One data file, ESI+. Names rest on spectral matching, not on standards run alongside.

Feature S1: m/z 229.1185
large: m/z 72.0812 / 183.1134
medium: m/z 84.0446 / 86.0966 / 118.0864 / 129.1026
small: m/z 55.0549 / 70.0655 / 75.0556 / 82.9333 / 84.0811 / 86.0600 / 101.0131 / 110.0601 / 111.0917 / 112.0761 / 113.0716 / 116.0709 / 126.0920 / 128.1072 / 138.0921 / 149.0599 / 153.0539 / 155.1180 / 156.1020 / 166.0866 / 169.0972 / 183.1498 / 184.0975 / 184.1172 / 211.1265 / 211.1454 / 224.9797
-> Composition C10H17N2O4+; not identified further. Estimated probability 1.00. RT = 1.6 min.
Chance of each structure for C10H16N2O4 [M+H]+: Pyroglutamylvaline, CC(C)C(NC(=O)C1CCC(=O)N1)C(=O)O, p=0.29; 3-(3,6-dioxo-5-propan-2-ylpiperazin-2-yl)propanoic acid, CC(C)C1NC(=O)C(CCC(=O)O)NC1=O, p=0.07; not listed, p=0.64
Peak assignments: 183.1134 C9H15N2O2+; 156.1020 C8H14NO2+; 155.1180 C8H15N2O+; 149.0599 C9H9O2+; 138.0921 C8H12NO+; 129.1026 C6H13N2O+; 128.1072 C7H14NO+; 118.0864 C5H12NO2+; 116.0709 C5H10NO2+; 111.0917 C6H11N2+; 86.0966 C5H12N+; 84.0811 C5H10N+; 84.0446 C4H6NO+; 72.0812 C4H10N+; 70.0655 C4H8N+; 55.0549 C4H7+

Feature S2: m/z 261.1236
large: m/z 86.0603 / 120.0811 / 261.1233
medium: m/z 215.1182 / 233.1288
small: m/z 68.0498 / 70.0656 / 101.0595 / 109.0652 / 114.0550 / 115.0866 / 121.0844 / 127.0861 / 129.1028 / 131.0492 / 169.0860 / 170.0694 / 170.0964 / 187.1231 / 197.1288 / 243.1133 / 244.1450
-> Tentative: cyclo(-L-Phe-D-6-Hyp) (C14H16N2O3, [M+H]+), O=C1C(Cc2ccccc2)NC(=O)C2(O)CCCN12, or a close isomer. The spectrum does not separate it from cyclo(Phe-4-Hyp) (O=C1NC(Cc2ccccc2)C(=O)N2CC(O)CC12). RT = 1.6 min.
Peak assignments: 261.1233 precursor; 215.1182 C13H15N2O+; 187.1231 C12H15N2+; 170.0964 C12H12N+; 131.0492 C9H7O+; 120.0811 C8H10N+; 114.0550 C5H8NO2+; 86.0603 C4H8NO+; 70.0656 C4H8N+; 68.0498 C4H6N+

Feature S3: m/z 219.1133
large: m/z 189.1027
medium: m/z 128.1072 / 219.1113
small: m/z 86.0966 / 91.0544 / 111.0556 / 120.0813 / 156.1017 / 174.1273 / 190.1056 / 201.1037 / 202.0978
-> Ion C12H15N2O2+, likely [M+H]+ of C12H14N2O2; structure open. Estimated probability 0.78. RT = 1.6 min.
Peak assignments: 219.1113 precursor; 189.1027 C11H13N2O+

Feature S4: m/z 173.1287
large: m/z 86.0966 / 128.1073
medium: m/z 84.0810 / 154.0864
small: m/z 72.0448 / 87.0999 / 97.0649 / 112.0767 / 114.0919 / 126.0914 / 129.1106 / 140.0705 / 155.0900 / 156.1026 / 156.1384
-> Composition C8H17N2O2+; not identified further. Estimated probability 1.00. RT = 1.5 min.
Chance of each structure for C8H16N2O2 [M+H]+: N-(5-formamidopentyl)acetamide, CC(=O)NCCCCCNC=O (in silico), p=0.11; 2-acetamido-4-methylpentanamide, CC(=O)NC(CC(C)C)C(N)=O, p=0.04; not listed, p=0.85
Peak assignments: 156.1026 C8H14NO2+; 128.1073 C7H14NO+; 126.0914 C7H12NO+; 86.0966 C5H12N+; 84.0810 C5H10N+

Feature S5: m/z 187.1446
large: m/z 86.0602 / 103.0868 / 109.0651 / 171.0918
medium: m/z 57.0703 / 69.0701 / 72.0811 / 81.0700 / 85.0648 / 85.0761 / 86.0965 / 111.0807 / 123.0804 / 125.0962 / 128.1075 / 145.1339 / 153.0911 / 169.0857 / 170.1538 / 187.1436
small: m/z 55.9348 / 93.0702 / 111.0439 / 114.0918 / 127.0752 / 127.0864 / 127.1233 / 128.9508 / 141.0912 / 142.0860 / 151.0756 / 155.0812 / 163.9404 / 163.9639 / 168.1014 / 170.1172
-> Composition C9H19N2O2+; not identified further. Estimated probability 0.92. RT = 1.4 min.
Peak assignments: 187.1436 precursor; 170.1172 C9H16NO2+; 145.1339 C7H17N2O+; 142.0860 C7H12NO2+; 141.0912 C8H13O2+; 128.1075 C7H14NO+; 127.1233 C7H15N2+; 127.0864 C6H11N2O+; 127.0752 C7H11O2+; 125.0962 C8H13O+; 123.0804 C8H11O+; 114.0918 C6H12NO+; 111.0807 C7H11O+; 109.0651 C7H9O+; 103.0868 C4H11N2O+; 93.0702 C7H9+; 86.0965 C5H12N+; 86.0602 C4H8NO+; 85.0761 C4H9N2+; 85.0648 C5H9O+; 81.0700 C6H9+; 72.0811 C4H10N+; 69.0701 C5H9+; 57.0703 C4H9+

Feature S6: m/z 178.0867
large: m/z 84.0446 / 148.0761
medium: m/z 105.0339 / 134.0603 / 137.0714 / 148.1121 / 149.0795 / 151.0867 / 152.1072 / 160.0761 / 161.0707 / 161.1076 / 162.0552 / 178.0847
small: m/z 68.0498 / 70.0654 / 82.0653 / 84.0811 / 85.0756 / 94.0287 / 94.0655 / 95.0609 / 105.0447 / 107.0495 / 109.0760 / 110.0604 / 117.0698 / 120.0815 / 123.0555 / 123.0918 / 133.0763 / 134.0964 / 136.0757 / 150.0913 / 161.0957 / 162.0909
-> Composition C10H12NO2+; not identified further. Estimated probability 0.98. RT = 1.7 min.
Peak assignments: 178.0847 precursor; 162.0552 C9H8NO2+; 160.0761 C10H10NO+; 150.0913 C9H12NO+; 148.0761 C9H10NO+; 136.0757 C8H10NO+; 134.0964 C9H12N+; 134.0603 C8H8NO+; 117.0698 C9H9+; 110.0604 C6H8NO+; 107.0495 C7H7O+; 105.0339 C7H5O+; 94.0655 C6H8N+; 94.0287 C5H4NO+; 84.0446 C4H6NO+; 82.0653 C5H8N+; 70.0654 C4H8N+; 68.0498 C4H6N+

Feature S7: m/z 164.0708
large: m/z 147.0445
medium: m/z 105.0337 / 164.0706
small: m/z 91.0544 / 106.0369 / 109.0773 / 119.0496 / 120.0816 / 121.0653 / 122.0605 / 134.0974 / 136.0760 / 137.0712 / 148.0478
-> Composition C9H10NO2+; not identified further. Estimated probability 1.00. RT = 1.5 min.
Peak assignments: 164.0706 precursor; 147.0445 C9H7O2+; 136.0760 C8H10NO+; 122.0605 C7H8NO+; 121.0653 C8H9O+; 119.0496 C8H7O+; 105.0337 C7H5O+

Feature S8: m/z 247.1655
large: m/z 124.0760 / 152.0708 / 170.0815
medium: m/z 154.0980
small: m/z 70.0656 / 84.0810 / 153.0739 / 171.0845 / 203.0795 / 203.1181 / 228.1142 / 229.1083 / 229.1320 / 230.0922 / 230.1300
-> Composition C11H23N2O4+; not identified further. Estimated probability 0.95. RT = 1.5 min.
Peak assignments: 170.0815 C8H12NO3+; 152.0708 C8H10NO2+; 124.0760 C7H10NO+; 84.0810 C5H10N+; 70.0656 C4H8N+

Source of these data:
Organism or sample type: Homo sapiens
Mass spectrometer: Q Exactive
Study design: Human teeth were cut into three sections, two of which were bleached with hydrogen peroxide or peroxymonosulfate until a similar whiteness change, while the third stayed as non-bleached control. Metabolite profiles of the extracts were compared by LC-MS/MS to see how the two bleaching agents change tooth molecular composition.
Treatment: hydrogen peroxide bleaching
Material: tooth crown (enamel and dentin)
Method: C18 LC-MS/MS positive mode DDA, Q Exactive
Data set: phase 3 300 human teeth samples
